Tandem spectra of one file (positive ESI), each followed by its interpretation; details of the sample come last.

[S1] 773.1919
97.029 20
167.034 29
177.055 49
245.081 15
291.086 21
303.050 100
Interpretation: The ion is C36H37O19+. Class: Flavonoids. Confidence 0.99. Eluted at 299 s.
Annotated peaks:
  303.050: C15H11O7+
  291.086: C15H15O6+
  245.081: C14H13O4+
  177.055: C10H9O3+
  167.034: C8H7O4+
  97.029: C5H5O2+

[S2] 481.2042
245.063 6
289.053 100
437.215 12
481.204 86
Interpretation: C22H34NaO10+; most likely C22H34O10 as [M+Na]+. No structure assigned. Confidence 0.97. Eluted at 316 s.
Annotated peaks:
  481.204: precursor
  437.215: C21H34NaO8+ (CO2 lost)
  289.053: C9H14NaO9+
  245.063: C8H14NaO7+

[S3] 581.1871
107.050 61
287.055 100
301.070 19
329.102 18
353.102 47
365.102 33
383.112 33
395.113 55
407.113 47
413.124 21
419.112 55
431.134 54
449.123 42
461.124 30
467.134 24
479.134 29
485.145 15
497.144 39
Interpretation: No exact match. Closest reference: 1-[2,4,6-Trihydroxy-3,5-bis(beta-D-glucopyranosyl)phenyl]-3-phenyl-1-propanone, O=C(CCc1ccccc1)c1c(O)c(C2OC(CO)C(O)C(O)C2O)c(O)c(C2OC(CO)C(O)C(O)C2O)c1O ([M+H-H2O]+ 565.1916), shifted by +15.9949 (+O). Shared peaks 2, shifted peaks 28. That gives C27H33O14+. The scaffold is a hypothesis. Eluted at 264 s.
Annotated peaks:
  497.144: C26H25O10+ (CH8O4 lost)
  485.145: C25H25O10+ (C2H8O4 lost)
  479.134: C26H23O9+
  467.134: C25H23O9+
  461.124: C26H21O8+
  449.123: C25H21O8+
  431.134: C22H23O9+
  419.112: C24H19O7+
  413.124: C22H21O8+
  383.112: C21H19O7+
  353.102: C20H17O6+
  329.102: C18H17O6+
  287.055: C15H11O6+
  107.050: C7H7O+

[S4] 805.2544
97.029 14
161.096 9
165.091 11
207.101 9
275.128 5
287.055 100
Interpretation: Not annotated. Eluted at 306 s.

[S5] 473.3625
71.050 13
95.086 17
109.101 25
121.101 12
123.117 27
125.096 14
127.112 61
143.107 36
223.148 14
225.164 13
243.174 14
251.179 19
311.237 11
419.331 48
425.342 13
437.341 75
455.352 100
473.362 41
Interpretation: The ion is C30H49O4+. Confidence 1.00. Eluted at 313 s.
Annotated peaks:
  473.362: precursor
  455.352: C30H47O3+ (H2O lost)
  437.341: C30H45O2+ (2 H2O lost)
  425.342: C29H45O2+ (CH4O2 lost)
  419.331: C30H43O+ (3 H2O lost)
  311.237: C22H31O+
  251.179: C19H23+
  243.174: C17H23O+
  225.164: C17H21+
  223.148: C17H19+
  143.107: C8H15O2+
  127.112: C8H15O+
  125.096: C8H13O+
  121.101: C9H13+
  109.101: C8H13+
  95.086: C7H11+
  71.050: C4H7O+

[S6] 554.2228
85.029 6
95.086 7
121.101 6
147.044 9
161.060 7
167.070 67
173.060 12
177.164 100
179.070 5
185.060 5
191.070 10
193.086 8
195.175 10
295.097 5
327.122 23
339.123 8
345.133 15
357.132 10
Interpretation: C26H36NO12+; most likely C26H32O12 as [M+NH4]+. No structure assigned. Confidence 0.92. Eluted at 241 s.
Annotated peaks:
  345.133: C19H21O6+
  327.122: C19H19O5+
  295.097: C18H15O4+
  195.175: C13H23O+
  193.086: C11H13O3+
  191.070: C11H11O3+
  185.060: C12H9O2+
  177.164: C13H21+
  173.060: C11H9O2+
  167.070: C9H11O3+
  161.060: C10H9O2+
  147.044: C9H7O2+
  121.101: C9H13+
  95.086: C7H11+
  85.029: C4H5O2+

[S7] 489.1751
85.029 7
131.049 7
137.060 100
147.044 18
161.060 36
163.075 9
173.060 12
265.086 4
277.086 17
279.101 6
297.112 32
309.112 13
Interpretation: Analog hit: Dehydrodiconiferyl alcohol 4-O-beta-D-glucopyranoside | COc1cc(C2Oc3c(OC)cc(C=CCO)cc3C2CO)ccc1OC1OC(CO)C(O)C(O)C1O | [M+H-H2O]+ | delta -14.0157 | -CH2. 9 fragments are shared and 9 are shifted. Ion formula C25H29O10+. The link is tentative. Eluted at 241 s.
Annotated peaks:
  309.112: C19H17O4+
  297.112: C18H17O4+
  279.101: C18H15O3+
  277.086: C18H13O3+
  265.086: C17H13O3+
  173.060: C11H9O2+
  161.060: C10H9O2+
  147.044: C9H7O2+
  137.060: C8H9O2+
  131.049: C9H7O+
  85.029: C4H5O2+

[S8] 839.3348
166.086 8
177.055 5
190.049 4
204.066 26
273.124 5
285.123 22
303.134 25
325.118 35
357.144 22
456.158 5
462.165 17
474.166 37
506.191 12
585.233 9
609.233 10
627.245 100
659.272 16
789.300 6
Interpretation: C41H51N4O15+; most likely C41H50N4O15 as [M+H]+. No structure assigned. Confidence 0.99. Eluted at 295 s.
Chance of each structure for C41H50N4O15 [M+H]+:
  Ep-PxB-2, COC(=O)C1C(=O)c2c([nH]c(Cc3[nH]c(C=O)c(C)c3CCOC3OC(CO)C(O)C(O)C3O)c2C)C1c1[nH]c(C=C2NC(=O)C(C(O)CO)=C2C)c(C)c1CCC(=O)O 0.30
  other 0.70
Annotated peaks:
  789.300: C40H45N4O13+ (CH6O2 lost)
  474.166: C26H24N3O6+
  462.165: C25H24N3O6+
  456.158: C26H22N3O5+
  357.144: C19H21N2O5+
  325.118: C18H17N2O4+
  303.134: C16H19N2O4+
  285.123: C16H17N2O3+
  273.124: C15H17N2O3+
  204.066: C11H10NO3+
  177.055: C10H9O3+
  166.086: C9H12NO2+

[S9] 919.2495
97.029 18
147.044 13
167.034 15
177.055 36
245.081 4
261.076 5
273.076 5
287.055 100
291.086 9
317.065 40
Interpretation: The ion is C42H47O23+. Class: Flavonoids. Confidence 1.00. Eluted at 260 s.
Annotated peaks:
  317.065: C16H13O7+
  291.086: C15H15O6+
  287.055: C15H11O6+
  273.076: C15H13O5+
  261.076: C14H13O5+
  245.081: C14H13O4+
  177.055: C10H9O3+
  167.034: C8H7O4+
  147.044: C9H7O2+
  97.029: C5H5O2+

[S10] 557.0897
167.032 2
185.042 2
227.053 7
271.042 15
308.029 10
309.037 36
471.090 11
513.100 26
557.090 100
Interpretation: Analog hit: Quercetin 3-O-malonylglucoside | O=C(O)CC(=O)OCC1OC(Oc2c(-c3ccc(O)c(O)c3)oc3cc(O)cc(O)c3c2=O)C(O)C(O)C1O | [M+Na]+ | delta -15.9949 | -O. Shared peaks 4, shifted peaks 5. Likely C24H22O14, observed as [M+Na]+. Treat the relationship as a lead only. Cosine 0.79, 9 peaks. Eluted at 300 s.
Annotated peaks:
  557.090: precursor
  513.100: C23H22NaO12+ (CO2 lost)
  471.090: C21H20NaO11+ (C3H2O3 lost)
  309.037: C15H10NaO6+
  308.029: C15H9NaO6+•
  271.042: C9H12NaO8+
  227.053: C8H12NaO6+
  185.042: C6H10NaO5+
  167.032: C6H8NaO4+

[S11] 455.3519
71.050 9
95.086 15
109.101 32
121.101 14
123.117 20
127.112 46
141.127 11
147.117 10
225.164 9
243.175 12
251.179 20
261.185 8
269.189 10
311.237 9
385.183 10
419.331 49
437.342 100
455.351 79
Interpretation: The ion is C30H47O3+. Confidence 0.99. Eluted at 279 s.
Annotated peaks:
  455.351: precursor
  437.342: C30H45O2+ (H2O lost)
  419.331: C30H43O+ (2 H2O lost)
  311.237: C22H31O+
  261.185: C17H25O2+
  251.179: C19H23+
  243.175: C17H23O+
  225.164: C17H21+
  147.117: C11H15+
  141.127: C9H17O+
  127.112: C8H15O+
  121.101: C9H13+
  109.101: C8H13+
  95.086: C7H11+
  71.050: C4H7O+

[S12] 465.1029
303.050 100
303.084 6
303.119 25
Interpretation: The ion is C21H21O12+. Class: Flavonoids. Confidence 1.00. Eluted at 236 s.
Annotated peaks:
  303.050: C15H11O7+

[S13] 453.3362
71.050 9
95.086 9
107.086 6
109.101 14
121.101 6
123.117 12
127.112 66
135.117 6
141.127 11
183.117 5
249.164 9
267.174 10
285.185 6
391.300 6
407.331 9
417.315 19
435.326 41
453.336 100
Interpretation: The ion is C30H45O3+. Confidence 1.00. Eluted at 294 s.
Annotated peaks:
  453.336: precursor
  435.326: C30H43O2+ (H2O lost)
  417.315: C30H41O+ (2 H2O lost)
  407.331: C29H43O+ (CH2O2 lost)
  391.300: C28H39O+ (C2H6O2 lost)
  285.185: C19H25O2+
  267.174: C19H23O+
  249.164: C19H21+
  183.117: C14H15+
  141.127: C9H17O+
  135.117: C10H15+
  127.112: C8H15O+
  121.101: C9H13+
  109.101: C8H13+
  107.086: C8H11+
  95.086: C7H11+
  71.050: C4H7O+

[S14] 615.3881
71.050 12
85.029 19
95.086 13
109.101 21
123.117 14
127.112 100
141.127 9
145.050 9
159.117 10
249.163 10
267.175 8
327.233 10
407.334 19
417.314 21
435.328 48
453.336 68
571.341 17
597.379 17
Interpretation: The ion is C36H55O8+. Confidence 1.00. Eluted at 322 s.
Annotated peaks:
  597.379: C36H53O7+ (H2O lost)
  453.336: C30H45O3+
  435.328: C30H43O2+
  417.314: C30H41O+
  327.233: C22H31O2+
  267.175: C19H23O+
  159.117: C12H15+
  145.050: C6H9O4+
  141.127: C9H17O+
  127.112: C8H15O+
  109.101: C8H13+
  95.086: C7H11+
  85.029: C4H5O2+
  71.050: C4H7O+

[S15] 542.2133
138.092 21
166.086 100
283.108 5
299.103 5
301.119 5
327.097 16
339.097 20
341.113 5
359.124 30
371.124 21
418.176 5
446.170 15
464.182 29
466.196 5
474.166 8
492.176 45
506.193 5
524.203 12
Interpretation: C27H32N3O9+; most likely C27H31N3O9 as [M+H]+. No structure assigned. Confidence 0.99. Eluted at 285 s.
Annotated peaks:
  524.203: C27H30N3O8+ (H2O lost)
  506.193: C27H28N3O7+ (2 H2O lost)
  492.176: C26H26N3O7+ (CH6O2 lost)
  474.166: C26H24N3O6+ (CH8O3 lost)
  464.182: C25H26N3O6+ (C2H6O3 lost)
  418.176: C24H24N3O4+
  371.124: C19H19N2O6+
  359.124: C18H19N2O6+
  341.113: C18H17N2O5+
  339.097: C18H15N2O5+
  327.097: C17H15N2O5+
  301.119: C16H17N2O4+
  299.103: C16H15N2O4+
  283.108: C16H15N2O3+
  166.086: C9H12NO2+
  138.092: C8H12NO+

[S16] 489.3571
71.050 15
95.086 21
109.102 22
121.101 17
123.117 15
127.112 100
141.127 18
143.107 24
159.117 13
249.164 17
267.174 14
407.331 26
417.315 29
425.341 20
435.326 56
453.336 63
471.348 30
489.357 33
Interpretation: The ion is C30H49O5+. Confidence 1.00. Eluted at 326 s.
Annotated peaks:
  489.357: precursor
  471.348: C30H47O4+ (H2O lost)
  453.336: C30H45O3+ (2 H2O lost)
  435.326: C30H43O2+ (3 H2O lost)
  425.341: C29H45O2+ (CH2O2 + H2O lost)
  417.315: C30H41O+ (H8O4 lost)
  407.331: C29H43O+ (CH6O4 lost)
  267.174: C19H23O+
  249.164: C19H21+
  159.117: C12H15+
  143.107: C8H15O2+
  141.127: C9H17O+
  127.112: C8H15O+
  121.101: C9H13+
  109.102: C8H13+
  95.086: C7H11+
  71.050: C4H7O+

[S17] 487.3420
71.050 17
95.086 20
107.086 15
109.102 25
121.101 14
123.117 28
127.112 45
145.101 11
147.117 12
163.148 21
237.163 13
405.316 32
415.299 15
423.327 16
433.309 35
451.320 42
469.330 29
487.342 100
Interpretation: The ion is C30H47O5+. Confidence 0.99. Eluted at 297 s.
Annotated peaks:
  487.342: precursor
  469.330: C30H45O4+ (H2O lost)
  451.320: C30H43O3+ (2 H2O lost)
  433.309: C30H41O2+ (3 H2O lost)
  423.327: C29H43O2+ (CH2O2 + H2O lost)
  415.299: C30H39O+ (H8O4 lost)
  405.316: C29H41O+ (CH6O4 lost)
  237.163: C18H21+
  163.148: C12H19+
  147.117: C11H15+
  145.101: C11H13+
  127.112: C8H15O+
  121.101: C9H13+
  109.102: C8H13+
  107.086: C8H11+
  95.086: C7H11+
  71.050: C4H7O+

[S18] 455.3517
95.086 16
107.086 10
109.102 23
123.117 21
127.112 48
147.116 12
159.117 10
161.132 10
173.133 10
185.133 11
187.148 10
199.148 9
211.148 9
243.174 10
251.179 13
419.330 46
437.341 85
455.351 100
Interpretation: The ion is C30H47O3+. Confidence 1.00. Eluted at 314 s.
Annotated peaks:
  455.351: precursor
  437.341: C30H45O2+ (H2O lost)
  419.330: C30H43O+ (2 H2O lost)
  251.179: C19H23+
  243.174: C17H23O+
  211.148: C16H19+
  187.148: C14H19+
  185.133: C14H17+
  173.133: C13H17+
  161.132: C12H17+
  159.117: C12H15+
  147.116: C11H15+
  127.112: C8H15O+
  109.102: C8H13+
  107.086: C8H11+
  95.086: C7H11+

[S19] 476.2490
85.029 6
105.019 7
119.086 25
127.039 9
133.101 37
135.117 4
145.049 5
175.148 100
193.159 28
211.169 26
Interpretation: C22H38NO10+; most likely C22H34O10 as [M+NH4]+. No structure assigned. Confidence 0.94. Eluted at 314 s.
Chance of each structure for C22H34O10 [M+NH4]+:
  CC1=CC(=O)CC(C)(C)C1CCC(C)OC1OC(COC(=O)CC(=O)O)C(O)C(O)C1O 0.38
  CC(=O)CCC1=C(C)CC(OC2OC(COC(=O)CC(=O)O)C(O)C(O)C2O)CC1(C)C (in silico) 0.04
  other 0.58
Annotated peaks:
  211.169: C13H23O2+
  193.159: C13H21O+
  175.148: C13H19+
  145.049: C6H9O4+
  135.117: C10H15+
  133.101: C10H13+
  127.039: C6H7O3+
  119.086: C9H11+
  105.019: C3H5O4+
  85.029: C4H5O2+

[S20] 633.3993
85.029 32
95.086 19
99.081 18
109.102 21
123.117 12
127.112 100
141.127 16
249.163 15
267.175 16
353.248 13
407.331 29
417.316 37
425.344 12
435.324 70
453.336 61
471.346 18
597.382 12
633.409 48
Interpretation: The ion is C36H57O9+. Confidence 1.00. Eluted at 328 s.
Annotated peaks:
  633.409: precursor
  597.382: C36H53O7+ (2 H2O lost)
  471.346: C30H47O4+
  453.336: C30H45O3+
  425.344: C29H45O2+
  407.331: C29H43O+
  353.248: C24H33O2+
  267.175: C19H23O+
  141.127: C9H17O+
  127.112: C8H15O+
  109.102: C8H13+
  99.081: C6H11O+
  95.086: C7H11+
  85.029: C4H5O2+

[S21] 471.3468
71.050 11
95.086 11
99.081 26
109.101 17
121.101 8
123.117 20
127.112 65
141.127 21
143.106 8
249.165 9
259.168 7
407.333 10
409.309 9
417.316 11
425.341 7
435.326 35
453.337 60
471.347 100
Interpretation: The ion is C30H47O4+. Confidence 1.00. Eluted at 293 s.
Annotated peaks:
  471.347: precursor
  453.337: C30H45O3+ (H2O lost)
  435.326: C30H43O2+ (2 H2O lost)
  425.341: C29H45O2+ (CH2O2 lost)
  417.316: C30H41O+ (3 H2O lost)
  409.309: C28H41O2+ (C2H6O2 lost)
  407.333: C29H43O+ (CH2O2 + H2O lost)
  249.165: C19H21+
  143.106: C8H15O2+
  141.127: C9H17O+
  127.112: C8H15O+
  121.101: C9H13+
  109.101: C8H13+
  99.081: C6H11O+
  95.086: C7H11+
  71.050: C4H7O+

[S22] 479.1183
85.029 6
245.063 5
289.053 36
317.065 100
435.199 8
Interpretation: The ion is C22H23O12+. Confidence 1.00. Eluted at 309 s.
Annotated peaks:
  317.065: C16H13O7+
  85.029: C4H5O2+

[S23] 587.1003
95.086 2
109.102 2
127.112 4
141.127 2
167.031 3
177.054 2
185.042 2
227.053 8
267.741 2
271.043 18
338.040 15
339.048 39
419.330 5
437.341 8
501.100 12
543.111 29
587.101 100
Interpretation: C25H24NaO15+; most likely C25H24O15 as [M+Na]+. No structure assigned. Confidence 0.97. Eluted at 304 s.
Chance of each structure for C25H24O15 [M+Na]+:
  Isorhamnetin 3-(6''-malonylglucoside), COc1cc(-c2oc3cc(O)cc(O)c3c(=O)c2OC2OC(COC(=O)CC(=O)O)C(O)C(O)C2O)ccc1O 0.23
  COc1cc(O)c2c(=O)c(OC3OC(COC(=O)CC(=O)O)C(O)C(O)C3O)c(-c3ccc(O)c(O)c3)oc2c1 (in silico) 0.09
  COc1ccc(-c2oc3cc(O)cc(O)c3c(=O)c2OC2OC(COC(=O)CC(=O)O)C(O)C(O)C2O)cc1O (in silico) 0.03
  other 0.65
Annotated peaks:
  587.101: precursor
  543.111: C24H24NaO13+ (CO2 lost)
  501.100: C22H22NaO12+ (C3H2O3 lost)
  339.048: C16H12NaO7+
  338.040: C16H11NaO7+•
  271.043: C9H12NaO8+
  227.053: C8H12NaO6+
  185.042: C6H10NaO5+
  177.054: C10H9O3+
  167.031: C6H8NaO4+
  141.127: C9H17O+
  127.112: C8H15O+
  109.102: C8H13+
  95.086: C7H11+

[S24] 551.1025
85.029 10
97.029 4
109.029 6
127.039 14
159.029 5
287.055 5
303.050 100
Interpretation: [M+H]+, C24H22O15, O=C(O)CC(=O)OCC1OC(Oc2c(-c3ccc(O)c(O)c3)oc3cc(O)cc(O)c3c2=O)C(O)C(O)C1O, Quercetin 3-O-malonylglucoside [level 2] A positional isomer or stereoisomer could give the same spectrum. Class: Phenylpropanoids and polyketides > Flavonoids. Eluted at 288 s.
Annotated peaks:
  303.050: C15H11O7+
  159.029: C6H7O5+
  127.039: C6H7O3+
  109.029: C6H5O2+
  97.029: C5H5O2+
  85.029: C4H5O2+

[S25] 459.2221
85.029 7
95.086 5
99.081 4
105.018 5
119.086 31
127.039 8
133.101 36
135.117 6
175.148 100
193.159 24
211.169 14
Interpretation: The ion is C22H35O10+. Confidence 0.99. Eluted at 315 s.
Annotated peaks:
  211.169: C13H23O2+
  193.159: C13H21O+
  175.148: C13H19+
  135.117: C10H15+
  133.101: C10H13+
  127.039: C6H7O3+
  119.086: C9H11+
  105.018: C3H5O4+
  99.081: C6H11O+
  95.086: C7H11+
  85.029: C4H5O2+

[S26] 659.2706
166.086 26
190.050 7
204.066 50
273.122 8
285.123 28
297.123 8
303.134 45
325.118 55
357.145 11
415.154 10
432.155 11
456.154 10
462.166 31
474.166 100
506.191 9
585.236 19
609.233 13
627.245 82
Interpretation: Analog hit: Ep-PxB-6 | C=CC1=C(C)C(=Cc2[nH]c(C3c4[nH]c(Cc5[nH]c(C=O)c(C)c5CCO)c(C)c4C(=O)C3C(=O)OC)c(CCC(=O)O)c2C)NC1=O | [M+H]+ | delta +15.9949 | +O. (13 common, 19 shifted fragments) Likely C35H38N4O9, observed as [M+H]+. Probably an extra oxygen (hydroxylated or oxidized form); the site is not known. Treat the relationship as a lead only. Eluted at 318 s.
Annotated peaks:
  627.245: C34H35N4O8+ (CH4O lost)
  609.233: C34H33N4O7+ (CH6O2 lost)
  585.236: C32H33N4O7+ (C3H6O2 lost)
  474.166: C26H24N3O6+
  462.166: C25H24N3O6+
  432.155: C24H22N3O5+
  357.145: C19H21N2O5+
  325.118: C18H17N2O4+
  303.134: C16H19N2O4+
  297.123: C17H17N2O3+
  285.123: C16H17N2O3+
  204.066: C11H10NO3+
  190.050: C10H8NO3+
  166.086: C9H12NO2+

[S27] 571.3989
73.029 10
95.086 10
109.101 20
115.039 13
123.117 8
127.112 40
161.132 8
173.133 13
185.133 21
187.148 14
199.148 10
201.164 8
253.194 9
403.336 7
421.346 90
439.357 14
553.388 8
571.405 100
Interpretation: No annotation. Eluted at 338 s.

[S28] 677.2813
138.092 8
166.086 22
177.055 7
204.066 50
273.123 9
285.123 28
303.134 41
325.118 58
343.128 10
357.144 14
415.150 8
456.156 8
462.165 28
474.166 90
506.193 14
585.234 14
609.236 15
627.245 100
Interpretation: C35H41N4O10+; most likely C35H40N4O10 as [M+H]+. No structure assigned. Class: Tetrapyrroles and derivatives. Confidence 0.97. Eluted at 316 s.
Annotated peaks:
  627.245: C34H35N4O8+ (CH6O2 lost)
  609.236: C34H33N4O7+ (CH8O3 lost)
  585.234: C32H33N4O7+ (C3H8O3 lost)
  506.193: C27H28N3O7+
  474.166: C26H24N3O6+
  456.156: C26H22N3O5+
  415.150: C21H23N2O7+
  357.144: C19H21N2O5+
  325.118: C18H17N2O4+
  303.134: C16H19N2O4+
  285.123: C16H17N2O3+
  204.066: C11H10NO3+
  177.055: C10H9O3+
  166.086: C9H12NO2+
  138.092: C8H12NO+

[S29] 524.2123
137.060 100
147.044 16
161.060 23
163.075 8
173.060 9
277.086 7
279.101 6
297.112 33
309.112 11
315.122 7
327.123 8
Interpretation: C25H34NO11+; most likely C25H30O11 as [M+NH4]+. No structure assigned. Confidence 0.99. Eluted at 241 s.
Chance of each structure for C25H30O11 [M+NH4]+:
  COc1cc(C2Oc3c(OC4OC(CO)C(O)C(O)C4O)cc(C=CCO)cc3C2CO)ccc1O 0.06
  COc1cc(C2Oc3cc(C=CCO)ccc3OC2CO)ccc1OC1OC(CO)C(O)C(O)C1O (in silico) 0.04
  other 0.90
Annotated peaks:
  327.123: C19H19O5+
  315.122: C18H19O5+
  297.112: C18H17O4+
  279.101: C18H15O3+
  277.086: C18H13O3+
  173.060: C11H9O2+
  163.075: C10H11O2+
  161.060: C10H9O2+
  147.044: C9H7O2+
  137.060: C8H9O2+

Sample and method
Organism: Astragalus canadensis
Acquired on: Orbitrap Fusion
Study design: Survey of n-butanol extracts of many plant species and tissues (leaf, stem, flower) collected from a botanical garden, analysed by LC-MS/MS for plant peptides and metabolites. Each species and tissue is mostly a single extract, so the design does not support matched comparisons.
Setting: botanical garden, adult live plants
Data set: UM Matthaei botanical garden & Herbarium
Tags: Plant peptides
